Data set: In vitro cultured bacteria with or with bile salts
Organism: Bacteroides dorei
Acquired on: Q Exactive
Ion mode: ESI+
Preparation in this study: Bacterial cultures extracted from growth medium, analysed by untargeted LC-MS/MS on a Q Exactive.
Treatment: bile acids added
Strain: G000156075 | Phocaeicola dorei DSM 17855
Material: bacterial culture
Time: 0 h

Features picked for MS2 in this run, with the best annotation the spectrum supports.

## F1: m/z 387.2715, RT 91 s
moz = 86.0965, h = 100, label = C5H12N+; moz = 72.0810, h = 81, label = C4H10N+
moz = 70.0654, h = 70, label = C4H8N+; moz = 387.2714, h = 52, label = precursor
moz = 274.1872, h = 49, label = C11H24N5O3+; moz = 129.1024, h = 41, label = C6H13N2O+
moz = 84.0809, h = 39, label = C5H10N+; moz = 129.0661, h = 35, label = C5H9N2O2+
moz = 132.1021, h = 30, label = C6H14NO2+; moz = 189.1239, h = 26, label = C8H17N2O3+
moz = 101.0712, h = 23, label = C4H9N2O+; moz = 143.1183, h = 19, label = C7H15N2O+
moz = 155.0819, h = 18, label = C7H11N2O2+; moz = 175.1196, h = 14, label = C6H15N4O2+
Call: Likely formula C17H34N6O4 ([M+H]+, ion C17H35N6O4+). Likely class: Polypeptides.

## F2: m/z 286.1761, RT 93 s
moz = 70.0654, h = 100, label = C4H8N+; moz = 86.0965, h = 61, label = C5H12N+
moz = 116.0708, h = 41, label = C5H10NO2+; moz = 72.0810, h = 18, label = C4H10N+
moz = 143.1182, h = 16, label = C7H15N2O+; moz = 155.0816, h = 15, label = C7H11N2O2+
moz = 127.0867, h = 9, label = C6H11N2O+; moz = 129.1025, h = 9, label = C6H13N2O+
moz = 286.1762, h = 9, label = precursor; moz = 155.0451, h = 9, label = C6H7N2O3+
moz = 84.0808, h = 7, label = C5H10N+; moz = 132.1023, h = 6, label = C6H14NO2+
moz = 188.0684, h = 5; moz = 142.1228, h = 5, label = C8H16NO+
Call: Likely formula C13H23N3O4 ([M+H]+, ion C13H24N3O4+).
Ranked candidates for C13H23N3O4 [M+H]+: Gly-Pro-Ile, CCC(C)C(NC(=O)C1CCCN1C(=O)CN)C(=O)O (0.15); Gly-Pro-Leu, CC(C)CC(NC(=O)C1CCCN1C(=O)CN)C(=O)O (0.10); not listed (0.75)

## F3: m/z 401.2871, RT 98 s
moz = 70.0654, h = 100, label = C4H8N+; moz = 401.2870, h = 94, label = precursor
moz = 86.0965, h = 71, label = C5H12N+; moz = 72.0811, h = 37, label = C4H10N+
moz = 225.1710, h = 36, label = C11H21N4O+; moz = 288.2029, h = 24, label = C12H26N5O3+
moz = 157.1083, h = 22, label = C6H13N4O+; moz = 183.1495, h = 19, label = C10H19N2O+
moz = 112.0871, h = 19, label = C5H10N3+; moz = 129.1024, h = 15, label = C6H13N2O+
moz = 84.0809, h = 15, label = C5H10N+; moz = 60.0561, h = 12
moz = 384.2610, h = 11, label = C18H34N5O4+; moz = 271.1766, h = 11, label = C12H23N4O3+
Call: Likely formula C18H36N6O4 ([M+H]+, ion C18H37N6O4+). Likely class: Polypeptides.
Ranked candidates for C18H36N6O4 [M+H]+: Arg-Ile-Ile, CCC(C)C(NC(=O)C(NC(=O)C(N)CCCN=C(N)N)C(C)CC)C(=O)O (0.08); Arg-Ile-Leu, CCC(C)C(NC(=O)C(N)CCCN=C(N)N)C(=O)NC(CC(C)C)C(=O)O (0.04); Arg-Leu-Ile, CCC(C)C(NC(=O)C(CC(C)C)NC(=O)C(N)CCCN=C(N)N)C(=O)O (0.04); not listed (0.84)
